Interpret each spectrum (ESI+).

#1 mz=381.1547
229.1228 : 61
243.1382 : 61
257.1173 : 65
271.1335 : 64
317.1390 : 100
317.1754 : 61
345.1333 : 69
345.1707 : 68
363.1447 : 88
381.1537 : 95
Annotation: Ion formula C19H25O8+; adduct and structure open. Retention 330 s.
Peak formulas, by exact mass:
381.1537: precursor
363.1447: C19H23O7+ loss of H2O
345.1333: C19H21O6+ loss of 2 H2O
317.1390: C18H21O5+ loss of CH2O2 + H2O
271.1335: C17H19O3+
257.1173: C16H17O3+
243.1382: C16H19O2+
229.1228: C15H17O2+

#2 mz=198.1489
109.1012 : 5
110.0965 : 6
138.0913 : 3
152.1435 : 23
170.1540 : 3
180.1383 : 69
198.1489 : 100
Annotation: Ion formula C11H20NO2+; adduct and structure open. Retention 333 s.
Peak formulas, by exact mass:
198.1489: precursor
180.1383: C11H18NO+ loss of H2O
170.1540: C10H20NO+ loss of CO
152.1435: C10H18N+ loss of CH2O2
138.0913: C8H12NO+ loss of C3H8O
110.0965: C7H12N+ loss of C4H8O2
109.1012: C8H13+ loss of C3H7NO2

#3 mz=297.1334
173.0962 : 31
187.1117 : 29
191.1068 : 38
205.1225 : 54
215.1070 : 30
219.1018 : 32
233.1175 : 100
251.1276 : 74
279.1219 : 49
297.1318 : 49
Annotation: Ion C15H21O6+, likely [M+H]+ of C15H20O6; structure open. Retention 334 s.
Peak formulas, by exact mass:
297.1318: precursor
279.1219: C15H19O5+ loss of H2O
251.1276: C14H19O4+ loss of CH2O2
233.1175: C14H17O3+ loss of CH2O2 + H2O
219.1018: C13H15O3+ loss of C2H6O3
215.1070: C14H15O2+ loss of CH6O4
205.1225: C13H17O2+ loss of C2H4O4
191.1068: C12H15O2+
187.1117: C13H15O+
173.0962: C12H13O+

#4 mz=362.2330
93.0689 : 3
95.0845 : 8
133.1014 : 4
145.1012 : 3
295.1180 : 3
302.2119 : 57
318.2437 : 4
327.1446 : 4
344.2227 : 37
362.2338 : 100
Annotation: Ion C21H32NO4+, likely [M+H]+ of C21H31NO4; structure open. Retention 335 s.
Peak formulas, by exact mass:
362.2338: precursor
344.2227: C21H30NO3+ loss of H2O
318.2437: C20H32NO2+ loss of CO2
302.2119: C19H28NO2+ loss of C2H4O2

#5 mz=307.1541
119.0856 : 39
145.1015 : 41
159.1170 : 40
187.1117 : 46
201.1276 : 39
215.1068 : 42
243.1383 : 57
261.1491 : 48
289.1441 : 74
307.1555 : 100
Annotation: Ion formula C17H23O5+; adduct and structure open. Retention 336 s.
Peak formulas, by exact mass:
307.1555: precursor
289.1441: C17H21O4+ loss of H2O
261.1491: C16H21O3+ loss of CH2O2
243.1383: C16H19O2+ loss of CH2O2 + H2O
215.1068: C14H15O2+ loss of C3H8O3
201.1276: C14H17O+
187.1117: C13H15O+
159.1170: C12H15+
119.0856: C9H11+

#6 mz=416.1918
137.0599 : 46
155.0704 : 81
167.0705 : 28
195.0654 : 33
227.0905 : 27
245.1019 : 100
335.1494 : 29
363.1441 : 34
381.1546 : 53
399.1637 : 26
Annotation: Ion C19H30NO9+, likely [M+NH4]+ of C19H26O9; structure open. Retention 337 s.
Peak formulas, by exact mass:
399.1637: C19H27O9+ loss of NH3
381.1546: C19H25O8+ loss of H2O + NH3
363.1441: C19H23O7+ loss of 2 H2O + NH3
335.1494: C18H23O6+ loss of CH7NO3
245.1019: C11H17O6+
195.0654: C10H11O4+
167.0705: C9H11O3+
155.0704: C8H11O3+
137.0599: C8H9O2+

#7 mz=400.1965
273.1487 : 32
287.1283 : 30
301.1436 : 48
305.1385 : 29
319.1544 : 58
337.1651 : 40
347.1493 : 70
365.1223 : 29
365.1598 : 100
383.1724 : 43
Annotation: Ion C19H30NO8+, likely [M+NH4]+ of C19H26O8; structure open. Retention 337 s.
Peak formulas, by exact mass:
365.1598: C19H25O7+ loss of H2O + NH3
347.1493: C19H23O6+ loss of 2 H2O + NH3
337.1651: C18H25O6+ loss of CH5NO2
319.1544: C18H23O5+ loss of CH7NO3
305.1385: C17H21O5+ loss of C2H9NO3
301.1436: C18H21O4+ loss of CH9NO4
287.1283: C17H19O4+
273.1487: C17H21O3+

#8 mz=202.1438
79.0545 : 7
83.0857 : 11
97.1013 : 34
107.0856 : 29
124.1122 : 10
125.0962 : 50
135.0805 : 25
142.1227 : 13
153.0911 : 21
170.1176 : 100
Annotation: Ion formula C10H20NO3+; adduct and structure open. Class: Fatty Acyls. Retention 338 s.
Peak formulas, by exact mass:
170.1176: C9H16NO2+ loss of CH4O
153.0911: C9H13O2+ loss of CH7NO
142.1227: C8H16NO+ loss of C2H4O2
135.0805: C9H11O+ loss of CH9NO2
125.0962: C8H13O+ loss of C2H7NO2
124.1122: C8H14N+ loss of C2H6O3
107.0856: C8H11+ loss of C2H9NO3
97.1013: C7H13+
83.0857: C6H11+
79.0545: C6H7+

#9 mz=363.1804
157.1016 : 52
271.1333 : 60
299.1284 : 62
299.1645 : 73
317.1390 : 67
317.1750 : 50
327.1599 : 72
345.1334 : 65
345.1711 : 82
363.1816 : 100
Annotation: Ion formula C20H27O6+; adduct and structure open. Retention 343 s.
Peak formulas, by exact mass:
363.1816: precursor
345.1711: C20H25O5+ loss of H2O
327.1599: C20H23O4+ loss of 2 H2O
317.1750: C19H25O4+ loss of CH2O2
317.1390: C18H21O5+ loss of C2H6O
299.1645: C19H23O3+ loss of CH2O2 + H2O
299.1284: C18H19O4+ loss of C2H8O2
271.1333: C17H19O3+ loss of C3H8O3
157.1016: C12H13+

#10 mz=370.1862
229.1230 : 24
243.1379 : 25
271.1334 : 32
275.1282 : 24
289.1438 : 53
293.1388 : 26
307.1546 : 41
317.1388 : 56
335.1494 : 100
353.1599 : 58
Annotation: Ion C18H28NO7+, likely [M+NH4]+ of C18H24O7; structure open. Retention 344 s.
Peak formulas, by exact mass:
353.1599: C18H25O7+ loss of NH3
335.1494: C18H23O6+ loss of H2O + NH3
317.1388: C18H21O5+ loss of 2 H2O + NH3
307.1546: C17H23O5+ loss of CH5NO2
293.1388: C16H21O5+ loss of C2H7NO2
289.1438: C17H21O4+ loss of CH7NO3
275.1282: C16H19O4+ loss of C2H9NO3
271.1334: C17H19O3+ loss of CH9NO4
243.1379: C16H19O2+
229.1230: C15H17O2+

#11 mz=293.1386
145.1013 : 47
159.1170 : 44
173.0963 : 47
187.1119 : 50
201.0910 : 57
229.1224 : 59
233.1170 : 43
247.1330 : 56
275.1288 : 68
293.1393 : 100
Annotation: Ion formula C16H21O5+; adduct and structure open. Retention 344 s.
Peak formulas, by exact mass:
293.1393: precursor
275.1288: C16H19O4+ loss of H2O
247.1330: C15H19O3+ loss of CH2O2
233.1170: C14H17O3+ loss of C2H4O2
229.1224: C15H17O2+ loss of CH2O2 + H2O
201.0910: C13H13O2+ loss of C3H8O3
187.1119: C13H15O+
173.0963: C12H13O+
159.1170: C12H15+

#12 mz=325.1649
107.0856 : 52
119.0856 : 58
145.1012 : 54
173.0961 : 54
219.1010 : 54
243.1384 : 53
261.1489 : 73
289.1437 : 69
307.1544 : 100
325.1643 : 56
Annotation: Ion C17H25O6+, likely [M+H]+ of C17H24O6; structure open. Retention 349 s.
Peak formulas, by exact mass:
325.1643: precursor
307.1544: C17H23O5+ loss of H2O
289.1437: C17H21O4+ loss of 2 H2O
261.1489: C16H21O3+ loss of CH2O2 + H2O
243.1384: C16H19O2+ loss of CH6O4
219.1010: C13H15O3+
173.0961: C12H13O+
119.0856: C9H11+
107.0856: C8H11+
Candidates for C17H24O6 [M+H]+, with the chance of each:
CC1CCC2C3(C)C(=O)COC3OC3OC4(C)CCC1C32OO4 (26%)
CC1CCC2C3(CCC(=O)O3)COC3OC4(C)CCC1C32OO4 (12%)
other (62%)

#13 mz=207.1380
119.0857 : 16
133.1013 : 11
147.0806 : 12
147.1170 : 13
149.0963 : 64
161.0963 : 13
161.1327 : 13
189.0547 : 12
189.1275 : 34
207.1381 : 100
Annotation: Ion formula C13H19O2+; adduct and structure open. Retention 351 s.
Peak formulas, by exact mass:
207.1381: precursor
189.1275: C13H17O+ loss of H2O
161.1327: C12H17+ loss of CH2O2
161.0963: C11H13O+ loss of C2H6O
149.0963: C10H13O+ loss of C3H6O
147.1170: C11H15+ loss of C2H4O2
147.0806: C10H11O+ loss of C3H8O
119.0857: C9H11+ loss of C4H8O2

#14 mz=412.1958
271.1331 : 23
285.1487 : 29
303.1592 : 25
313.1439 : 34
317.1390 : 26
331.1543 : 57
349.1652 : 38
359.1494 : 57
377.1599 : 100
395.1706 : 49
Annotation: Ion C20H30NO8+, likely [M+NH4]+ of C20H26O8; structure open. Retention 354 s.
Peak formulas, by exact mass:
395.1706: C20H27O8+ loss of NH3
377.1599: C20H25O7+ loss of H2O + NH3
359.1494: C20H23O6+ loss of 2 H2O + NH3
349.1652: C19H25O6+ loss of CH5NO2
331.1543: C19H23O5+ loss of CH7NO3
317.1390: C18H21O5+ loss of C2H9NO3
313.1439: C19H21O4+ loss of CH9NO4
303.1592: C18H23O4+
285.1487: C18H21O3+
271.1331: C17H19O3+

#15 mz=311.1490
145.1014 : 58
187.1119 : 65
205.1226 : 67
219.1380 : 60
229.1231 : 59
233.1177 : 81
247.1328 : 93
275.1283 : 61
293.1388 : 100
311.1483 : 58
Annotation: Ion C16H23O6+, likely [M+H]+ of C16H22O6; structure open. Retention 356 s.
Peak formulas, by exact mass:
311.1483: precursor
293.1388: C16H21O5+ loss of H2O
275.1283: C16H19O4+ loss of 2 H2O
247.1328: C15H19O3+ loss of CH2O2 + H2O
233.1177: C14H17O3+ loss of C2H6O3
229.1231: C15H17O2+ loss of CH6O4
219.1380: C14H19O2+ loss of C2H4O4
205.1226: C13H17O2+
187.1119: C13H15O+

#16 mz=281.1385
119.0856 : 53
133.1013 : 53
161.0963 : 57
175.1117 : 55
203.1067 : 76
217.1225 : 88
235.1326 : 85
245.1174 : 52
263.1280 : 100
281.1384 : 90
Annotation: Ion C15H21O5+, likely [M+H]+ of C15H20O5; structure open. Retention 356 s.
Peak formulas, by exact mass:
281.1384: precursor
263.1280: C15H19O4+ loss of H2O
245.1174: C15H17O3+ loss of 2 H2O
235.1326: C14H19O3+ loss of CH2O2
217.1225: C14H17O2+ loss of CH2O2 + H2O
203.1067: C13H15O2+ loss of C2H6O3
175.1117: C12H15O+
161.0963: C11H13O+
119.0856: C9H11+

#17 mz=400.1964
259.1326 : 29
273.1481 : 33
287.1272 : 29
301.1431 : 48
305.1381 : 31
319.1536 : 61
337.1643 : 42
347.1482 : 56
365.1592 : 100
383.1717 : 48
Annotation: Ion C19H30NO8+, likely [M+NH4]+ of C19H26O8; structure open. Retention 357 s.
Peak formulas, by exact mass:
383.1717: C19H27O8+ loss of NH3
365.1592: C19H25O7+ loss of H2O + NH3
347.1482: C19H23O6+ loss of 2 H2O + NH3
337.1643: C18H25O6+ loss of CH5NO2
319.1536: C18H23O5+ loss of CH7NO3
305.1381: C17H21O5+ loss of C2H9NO3
301.1431: C18H21O4+ loss of CH9NO4
287.1272: C17H19O4+
273.1481: C17H21O3+
259.1326: C16H19O3+

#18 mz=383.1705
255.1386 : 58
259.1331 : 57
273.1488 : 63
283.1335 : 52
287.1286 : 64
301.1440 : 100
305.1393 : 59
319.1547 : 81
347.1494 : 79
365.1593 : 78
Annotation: Ion formula C19H27O8+; adduct and structure open. Retention 357 s.
Peak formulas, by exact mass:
365.1593: C19H25O7+ loss of H2O
347.1494: C19H23O6+ loss of 2 H2O
319.1547: C18H23O5+ loss of CH2O2 + H2O
305.1393: C17H21O5+ loss of C2H6O3
301.1440: C18H21O4+ loss of CH6O4
287.1286: C17H19O4+ loss of C2H8O4
283.1335: C18H19O3+
273.1488: C17H21O3+
259.1331: C16H19O3+
255.1386: C17H19O2+

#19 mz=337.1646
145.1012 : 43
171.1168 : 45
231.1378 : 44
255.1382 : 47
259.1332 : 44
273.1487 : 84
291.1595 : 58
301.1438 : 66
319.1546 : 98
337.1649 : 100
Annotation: Ion formula C18H25O6+; adduct and structure open. Retention 358 s.
Peak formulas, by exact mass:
337.1649: precursor
319.1546: C18H23O5+ loss of H2O
301.1438: C18H21O4+ loss of 2 H2O
291.1595: C17H23O4+ loss of CH2O2
273.1487: C17H21O3+ loss of CH2O2 + H2O
259.1332: C16H19O3+ loss of C2H6O3
255.1382: C17H19O2+ loss of CH6O4
231.1378: C15H19O2+
171.1168: C13H15+

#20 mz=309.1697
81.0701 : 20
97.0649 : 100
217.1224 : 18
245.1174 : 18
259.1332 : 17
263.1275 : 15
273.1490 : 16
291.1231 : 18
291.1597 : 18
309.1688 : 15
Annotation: Ion formula C17H25O5+; adduct and structure open. Retention 358 s.
Peak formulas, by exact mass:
309.1688: precursor
291.1597: C17H23O4+ loss of H2O
273.1490: C17H21O3+ loss of 2 H2O
263.1275: C15H19O4+ loss of C2H6O
259.1332: C16H19O3+ loss of CH6O2
245.1174: C15H17O3+ loss of C2H8O2
217.1224: C14H17O2+ loss of C3H8O3
97.0649: C6H9O+
81.0701: C6H9+

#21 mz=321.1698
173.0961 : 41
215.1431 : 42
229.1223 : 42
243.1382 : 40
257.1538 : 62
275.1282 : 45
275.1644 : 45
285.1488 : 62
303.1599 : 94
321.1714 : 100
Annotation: Ion C18H25O5+, likely [M+H]+ of C18H24O5; structure open. Retention 359 s.
Peak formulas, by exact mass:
321.1714: precursor
303.1599: C18H23O4+ loss of H2O
285.1488: C18H21O3+ loss of 2 H2O
275.1644: C17H23O3+ loss of CH2O2
275.1282: C16H19O4+ loss of C2H6O
257.1538: C17H21O2+ loss of CH2O2 + H2O
243.1382: C16H19O2+ loss of C2H6O3
229.1223: C15H17O2+ loss of C3H8O3
215.1431: C15H19O+
173.0961: C12H13O+

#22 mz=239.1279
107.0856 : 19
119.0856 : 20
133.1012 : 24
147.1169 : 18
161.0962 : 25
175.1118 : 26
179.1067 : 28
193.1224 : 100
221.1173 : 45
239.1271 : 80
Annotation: Ion formula C13H19O4+; adduct and structure open. Retention 360 s.
Peak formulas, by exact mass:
239.1271: precursor
221.1173: C13H17O3+ loss of H2O
193.1224: C12H17O2+ loss of CH2O2
179.1067: C11H15O2+ loss of C2H4O2
175.1118: C12H15O+ loss of CH2O2 + H2O
161.0962: C11H13O+ loss of C2H6O3
147.1169: C11H15+ loss of C2H4O4
119.0856: C9H11+
107.0856: C8H11+

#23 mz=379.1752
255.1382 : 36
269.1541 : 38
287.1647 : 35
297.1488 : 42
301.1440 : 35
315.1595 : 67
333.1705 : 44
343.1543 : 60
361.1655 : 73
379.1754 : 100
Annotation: Ion C20H27O7+, likely [M+H]+ of C20H26O7; structure open. Retention 361 s.
Peak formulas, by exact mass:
379.1754: precursor
361.1655: C20H25O6+ loss of H2O
343.1543: C20H23O5+ loss of 2 H2O
333.1705: C19H25O5+ loss of CH2O2
315.1595: C19H23O4+ loss of CH2O2 + H2O
301.1440: C18H21O4+ loss of C2H6O3
297.1488: C19H21O3+ loss of CH6O4
287.1647: C18H23O3+ loss of C2H4O4
269.1541: C18H21O2+
255.1382: C17H19O2+

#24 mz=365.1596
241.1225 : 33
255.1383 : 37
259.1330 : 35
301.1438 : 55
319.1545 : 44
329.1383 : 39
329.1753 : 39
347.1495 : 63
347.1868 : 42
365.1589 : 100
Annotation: Ion C19H25O7+, likely [M+H]+ of C19H24O7; structure open. Retention 363 s.
Peak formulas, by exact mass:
365.1589: precursor
347.1495: C19H23O6+ loss of H2O
329.1383: C19H21O5+ loss of 2 H2O
319.1545: C18H23O5+ loss of CH2O2
301.1438: C18H21O4+ loss of CH2O2 + H2O
259.1330: C16H19O3+
255.1383: C17H19O2+
241.1225: C16H17O2+

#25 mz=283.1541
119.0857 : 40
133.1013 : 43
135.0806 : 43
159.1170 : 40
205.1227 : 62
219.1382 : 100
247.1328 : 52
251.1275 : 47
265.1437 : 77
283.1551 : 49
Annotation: Ion formula C15H23O5+; adduct and structure open. Retention 363 s.
Peak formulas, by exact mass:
283.1551: precursor
265.1437: C15H21O4+ loss of H2O
251.1275: C14H19O4+ loss of CH4O
247.1328: C15H19O3+ loss of 2 H2O
219.1382: C14H19O2+ loss of CH2O2 + H2O
205.1227: C13H17O2+ loss of C2H6O3
159.1170: C12H15+
135.0806: C9H11O+
119.0857: C9H11+

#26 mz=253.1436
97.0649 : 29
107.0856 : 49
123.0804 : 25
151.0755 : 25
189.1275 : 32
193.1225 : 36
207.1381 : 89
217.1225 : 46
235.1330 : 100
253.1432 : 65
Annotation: Ion C14H21O4+, likely [M+H]+ of C14H20O4; structure open. Retention 363 s.
Peak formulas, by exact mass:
253.1432: precursor
235.1330: C14H19O3+ loss of H2O
217.1225: C14H17O2+ loss of 2 H2O
207.1381: C13H19O2+ loss of CH2O2
193.1225: C12H17O2+ loss of C2H4O2
189.1275: C13H17O+ loss of CH2O2 + H2O
151.0755: C9H11O2+
123.0804: C8H11O+
107.0856: C8H11+
97.0649: C6H9O+

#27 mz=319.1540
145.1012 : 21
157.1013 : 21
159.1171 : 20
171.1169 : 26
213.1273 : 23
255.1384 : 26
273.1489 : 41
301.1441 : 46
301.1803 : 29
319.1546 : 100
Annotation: Ion formula C18H23O5+; adduct and structure open. Retention 365 s.
Peak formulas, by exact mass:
319.1546: precursor
301.1441: C18H21O4+ loss of H2O
273.1489: C17H21O3+ loss of CH2O2
255.1384: C17H19O2+ loss of CH2O2 + H2O
213.1273: C15H17O+
171.1169: C13H15+
159.1171: C12H15+
157.1013: C12H13+

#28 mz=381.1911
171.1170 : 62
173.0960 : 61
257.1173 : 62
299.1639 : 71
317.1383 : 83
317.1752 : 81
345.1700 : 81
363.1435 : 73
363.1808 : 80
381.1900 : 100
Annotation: Ion C20H29O7+, likely [M+H]+ of C20H28O7; structure open. Retention 365 s.
Peak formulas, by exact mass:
381.1900: precursor
363.1808: C20H27O6+ loss of H2O
345.1700: C20H25O5+ loss of 2 H2O
317.1752: C19H25O4+ loss of CH2O2 + H2O
317.1383: C18H21O5+ loss of C2H8O2
299.1639: C19H23O3+ loss of CH6O4
173.0960: C12H13O+
171.1170: C13H15+

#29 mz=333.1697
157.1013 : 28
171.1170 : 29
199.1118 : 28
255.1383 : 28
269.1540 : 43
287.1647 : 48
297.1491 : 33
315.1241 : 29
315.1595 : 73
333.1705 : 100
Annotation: Ion formula C19H25O5+; adduct and structure open. Retention 367 s.
Peak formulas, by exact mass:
333.1705: precursor
315.1595: C19H23O4+ loss of H2O
297.1491: C19H21O3+ loss of 2 H2O
287.1647: C18H23O3+ loss of CH2O2
269.1540: C18H21O2+ loss of CH2O2 + H2O
255.1383: C17H19O2+ loss of C2H6O3
199.1118: C14H15O+
171.1170: C13H15+
157.1013: C12H13+

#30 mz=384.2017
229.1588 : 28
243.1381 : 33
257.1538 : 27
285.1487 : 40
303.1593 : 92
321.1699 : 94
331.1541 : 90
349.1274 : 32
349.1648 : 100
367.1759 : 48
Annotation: Ion C19H30NO7+, likely [M+NH4]+ of C19H26O7; structure open. Retention 367 s.
Peak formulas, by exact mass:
367.1759: C19H27O7+ loss of NH3
349.1648: C19H25O6+ loss of H2O + NH3
331.1541: C19H23O5+ loss of 2 H2O + NH3
321.1699: C18H25O5+ loss of CH5NO2
303.1593: C18H23O4+ loss of CH7NO3
285.1487: C18H21O3+ loss of CH9NO4
257.1538: C17H21O2+
243.1381: C16H19O2+
229.1588: C16H21O+

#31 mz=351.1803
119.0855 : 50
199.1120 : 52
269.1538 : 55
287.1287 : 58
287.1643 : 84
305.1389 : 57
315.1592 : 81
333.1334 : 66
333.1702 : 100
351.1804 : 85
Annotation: Ion C19H27O6+, likely [M+H]+ of C19H26O6; structure open. Retention 370 s.
Peak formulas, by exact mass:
351.1804: precursor
333.1702: C19H25O5+ loss of H2O
315.1592: C19H23O4+ loss of 2 H2O
305.1389: C17H21O5+ loss of C2H6O
287.1643: C18H23O3+ loss of CH2O2 + H2O
287.1287: C17H19O4+ loss of C2H8O2
269.1538: C18H21O2+ loss of CH6O4
199.1120: C14H15O+
119.0855: C9H11+

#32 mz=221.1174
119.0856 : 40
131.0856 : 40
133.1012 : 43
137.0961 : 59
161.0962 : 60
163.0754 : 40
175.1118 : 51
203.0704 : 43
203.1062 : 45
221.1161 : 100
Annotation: Ion formula C13H17O3+; adduct and structure open. Retention 371 s.
Peak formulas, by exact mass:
221.1161: precursor
203.1062: C13H15O2+ loss of H2O
175.1118: C12H15O+ loss of CH2O2
163.0754: C10H11O2+ loss of C3H6O
161.0962: C11H13O+ loss of C2H4O2
137.0961: C9H13O+ loss of C4H4O2
131.0856: C10H11+ loss of C3H6O3
119.0856: C9H11+

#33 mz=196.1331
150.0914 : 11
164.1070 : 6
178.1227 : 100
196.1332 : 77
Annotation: Ion formula C11H18NO2+; adduct and structure open. Retention 374 s.
Peak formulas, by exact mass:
196.1332: precursor
178.1227: C11H16NO+ loss of H2O
164.1070: C10H14NO+ loss of CH4O
150.0914: C9H12NO+ loss of C2H6O

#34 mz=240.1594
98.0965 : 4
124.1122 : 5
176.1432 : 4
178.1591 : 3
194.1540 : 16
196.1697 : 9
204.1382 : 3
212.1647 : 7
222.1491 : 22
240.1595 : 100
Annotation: Ion formula C13H22NO3+; adduct and structure open. Retention 378 s.
Peak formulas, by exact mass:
240.1595: precursor
222.1491: C13H20NO2+ loss of H2O
212.1647: C12H22NO2+ loss of CO
204.1382: C13H18NO+ loss of 2 H2O
196.1697: C12H22NO+ loss of CO2
194.1540: C12H20NO+ loss of CH2O2
178.1591: C12H20N+ loss of CH2O3
176.1432: C12H18N+ loss of CH2O2 + H2O
124.1122: C8H14N+
98.0965: C6H12N+

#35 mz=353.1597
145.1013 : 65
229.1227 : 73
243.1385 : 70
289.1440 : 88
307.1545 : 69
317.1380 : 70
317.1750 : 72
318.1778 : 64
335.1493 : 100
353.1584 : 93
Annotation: Ion C18H25O7+, likely [M+H]+ of C18H24O7; structure open. Retention 378 s.
Peak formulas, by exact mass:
353.1584: precursor
335.1493: C18H23O6+ loss of H2O
317.1380: C18H21O5+ loss of 2 H2O
307.1545: C17H23O5+ loss of CH2O2
289.1440: C17H21O4+ loss of CH2O2 + H2O
243.1385: C16H19O2+
229.1227: C15H17O2+

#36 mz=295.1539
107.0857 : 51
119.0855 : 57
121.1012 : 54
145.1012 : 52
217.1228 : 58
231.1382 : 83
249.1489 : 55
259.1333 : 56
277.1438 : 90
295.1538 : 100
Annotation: Ion C16H23O5+, likely [M+H]+ of C16H22O5; structure open. Retention 379 s.
Peak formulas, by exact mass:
295.1538: precursor
277.1438: C16H21O4+ loss of H2O
259.1333: C16H19O3+ loss of 2 H2O
249.1489: C15H21O3+ loss of CH2O2
231.1382: C15H19O2+ loss of CH2O2 + H2O
217.1228: C14H17O2+ loss of C2H6O3
119.0855: C9H11+
107.0857: C8H11+

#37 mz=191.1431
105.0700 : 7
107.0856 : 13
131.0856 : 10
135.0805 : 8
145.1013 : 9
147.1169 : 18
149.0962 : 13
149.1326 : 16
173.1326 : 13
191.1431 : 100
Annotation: Ion formula C13H19O+; adduct and structure open. Retention 379 s.
Peak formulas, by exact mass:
191.1431: precursor
173.1326: C13H17+ loss of H2O
149.1326: C11H17+ loss of C2H2O
149.0962: C10H13O+ loss of C3H6
147.1169: C11H15+ loss of C2H4O
135.0805: C9H11O+ loss of C4H8
131.0856: C10H11+ loss of C3H8O
107.0856: C8H11+ loss of C5H8O
105.0700: C8H9+ loss of C5H10O

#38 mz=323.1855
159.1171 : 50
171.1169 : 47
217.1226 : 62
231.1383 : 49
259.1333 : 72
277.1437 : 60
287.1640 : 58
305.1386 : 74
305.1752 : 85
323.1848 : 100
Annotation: Ion formula C18H27O5+; adduct and structure open. Retention 380 s.
Peak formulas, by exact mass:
323.1848: precursor
305.1752: C18H25O4+ loss of H2O
287.1640: C18H23O3+ loss of 2 H2O
277.1437: C16H21O4+ loss of C2H6O
259.1333: C16H19O3+ loss of C2H8O2
231.1383: C15H19O2+ loss of C3H8O3
217.1226: C14H17O2+
171.1169: C13H15+
159.1171: C12H15+

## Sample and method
Source given for the study: environmental samples
Acquired on: Q Exactive
Preparation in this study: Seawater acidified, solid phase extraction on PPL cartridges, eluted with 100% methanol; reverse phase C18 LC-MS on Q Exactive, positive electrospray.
Study design: Dissolved organic matter was collected from the Eastern Tropical North Pacific oxygen minimum zone on cruises, plus Station M and GOSHIP samples. The design covers depth profiles, OMZ, oxycline and surface waters, and incubation experiments.
Sample: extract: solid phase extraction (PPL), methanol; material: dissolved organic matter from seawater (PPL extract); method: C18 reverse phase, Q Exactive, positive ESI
Data set: Lab ETNP 2017 and 2018
Keywords: DOM, marine metabolomes
